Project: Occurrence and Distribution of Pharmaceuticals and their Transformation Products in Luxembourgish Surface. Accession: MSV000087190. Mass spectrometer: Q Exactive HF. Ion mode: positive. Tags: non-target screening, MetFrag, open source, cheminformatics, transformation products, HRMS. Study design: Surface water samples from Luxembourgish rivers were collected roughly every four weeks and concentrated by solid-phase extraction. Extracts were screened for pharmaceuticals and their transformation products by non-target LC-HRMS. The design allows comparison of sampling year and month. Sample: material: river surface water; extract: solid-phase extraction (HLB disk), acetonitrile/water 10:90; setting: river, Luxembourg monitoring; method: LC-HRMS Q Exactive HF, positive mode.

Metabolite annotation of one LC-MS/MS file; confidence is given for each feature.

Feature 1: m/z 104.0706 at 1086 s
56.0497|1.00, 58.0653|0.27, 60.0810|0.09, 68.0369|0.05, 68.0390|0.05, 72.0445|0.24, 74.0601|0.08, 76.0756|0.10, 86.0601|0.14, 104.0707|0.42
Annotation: Composition C4H10NO2+; not identified further.
Peak formulas, by exact mass: 104.0707 C4H10NO2+ (precursor); 86.0601 C4H8NO+ (loss of H2O); 76.0756 C3H10NO+ (loss of CO); 74.0601 C3H8NO+ (loss of CH2O); 72.0445 C3H6NO+ (loss of CH4O); 60.0810 C3H10N+ (loss of CO2); 58.0653 C3H8N+ (loss of CH2O2); 56.0497 C3H6N+ (loss of CH4O2)

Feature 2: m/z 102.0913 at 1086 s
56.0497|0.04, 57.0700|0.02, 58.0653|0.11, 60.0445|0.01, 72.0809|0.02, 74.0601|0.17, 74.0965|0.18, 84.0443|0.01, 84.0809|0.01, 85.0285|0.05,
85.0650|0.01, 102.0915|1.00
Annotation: Composition C5H12NO+; not identified further.
Peak formulas, by exact mass: 102.0915 C5H12NO+ (precursor); 85.0650 C5H9O+ (loss of NH3); 84.0809 C5H10N+ (loss of H2O); 74.0965 C4H12N+ (loss of CO); 74.0601 C3H8NO+ (loss of C2H4); 72.0809 C4H10N+ (loss of CH2O); 60.0445 C2H6NO+ (loss of C3H6); 58.0653 C3H8N+ (loss of C2H4O); 57.0700 C4H9+ (loss of CH3NO); 56.0497 C3H6N+ (loss of C2H6O)

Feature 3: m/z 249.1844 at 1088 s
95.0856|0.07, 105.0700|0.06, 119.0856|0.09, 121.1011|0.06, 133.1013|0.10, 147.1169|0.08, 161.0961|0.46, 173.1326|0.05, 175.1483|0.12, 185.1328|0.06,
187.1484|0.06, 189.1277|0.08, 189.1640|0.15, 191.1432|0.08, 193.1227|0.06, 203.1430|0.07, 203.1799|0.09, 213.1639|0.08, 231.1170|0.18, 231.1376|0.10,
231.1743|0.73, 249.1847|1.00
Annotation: Composition C16H25O2+; not identified further.
Peak formulas, by exact mass: 249.1847 C16H25O2+ (precursor); 231.1743 C16H23O+ (loss of H2O); 213.1639 C16H21+ (loss of 2 H2O); 203.1799 C15H23+ (loss of CH2O2); 203.1430 C14H19O+ (loss of C2H6O); 193.1227 C12H17O2+ (loss of C4H8); 191.1432 C13H19O+ (loss of C3H6O); 189.1640 C14H21+ (loss of C2H4O2); 189.1277 C13H17O+ (loss of C3H8O); 187.1484 C14H19+ (loss of C2H6O2); 185.1328 C14H17+ (loss of C2H8O2); 175.1483 C13H19+ (loss of C3H6O2); 173.1326 C13H17+ (loss of C3H8O2); 161.0961 C11H13O+ (loss of C5H12O); 147.1169 C11H15+ (loss of C5H10O2); 133.1013 C10H13+ (loss of C6H12O2); 121.1011 C9H13+ (loss of C7H12O2); 119.0856 C9H11+ (loss of C7H14O2); 105.0700 C8H9+ (loss of C8H16O2); 95.0856 C7H11+ (loss of C9H14O2)

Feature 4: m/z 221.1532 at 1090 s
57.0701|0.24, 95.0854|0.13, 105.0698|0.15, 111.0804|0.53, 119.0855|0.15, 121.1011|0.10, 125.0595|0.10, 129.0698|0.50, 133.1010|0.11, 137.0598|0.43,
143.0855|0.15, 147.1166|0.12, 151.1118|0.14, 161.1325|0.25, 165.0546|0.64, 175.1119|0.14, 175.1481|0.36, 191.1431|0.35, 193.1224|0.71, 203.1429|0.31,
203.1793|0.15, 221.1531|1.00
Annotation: Composition C14H21O2+; not identified further.
Peak formulas, by exact mass: 221.1531 C14H21O2+ (precursor); 203.1429 C14H19O+ (loss of H2O); 193.1224 C12H17O2+ (loss of C2H4); 191.1431 C13H19O+ (loss of CH2O); 175.1481 C13H19+ (loss of CH2O2); 175.1119 C12H15O+ (loss of C2H6O); 161.1325 C12H17+ (loss of C2H4O2); 151.1118 C10H15O+ (loss of C4H6O); 147.1166 C11H15+ (loss of C3H6O2); 143.0855 C11H11+ (loss of C3H10O2); 137.0598 C8H9O2+ (loss of C6H12); 133.1010 C10H13+ (loss of C4H8O2); 125.0595 C7H9O2+ (loss of C7H12); 121.1011 C9H13+ (loss of C5H8O2); 119.0855 C9H11+ (loss of C5H10O2); 111.0804 C7H11O+ (loss of C7H10O); 105.0698 C8H9+ (loss of C6H12O2); 95.0854 C7H11+ (loss of C7H10O2); 57.0701 C4H9+ (loss of C10H12O2)

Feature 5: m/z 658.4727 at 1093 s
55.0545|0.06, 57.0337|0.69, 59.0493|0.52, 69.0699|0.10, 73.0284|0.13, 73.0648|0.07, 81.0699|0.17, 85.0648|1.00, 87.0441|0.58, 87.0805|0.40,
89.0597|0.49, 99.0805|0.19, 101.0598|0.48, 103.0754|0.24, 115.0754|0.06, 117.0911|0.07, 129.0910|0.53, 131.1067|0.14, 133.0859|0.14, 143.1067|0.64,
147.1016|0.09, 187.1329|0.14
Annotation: Likely formula C32H64O12 ([M+NH4]+, ion C32H68NO12+).
Peak formulas, by exact mass: 187.1329 C10H19O3+; 147.1016 C7H15O3+; 143.1067 C8H15O2+; 133.0859 C6H13O3+; 131.1067 C7H15O2+; 129.0910 C7H13O2+; 117.0911 C6H13O2+; 115.0754 C6H11O2+; 103.0754 C5H11O2+; 101.0598 C5H9O2+; 99.0805 C6H11O+; 89.0597 C4H9O2+; 87.0805 C5H11O+; 87.0441 C4H7O2+; 85.0648 C5H9O+; 81.0699 C6H9+; 73.0648 C4H9O+; 73.0284 C3H5O2+; 69.0699 C5H9+; 59.0493 C3H7O+; 57.0337 C3H5O+; 55.0545 C4H7+
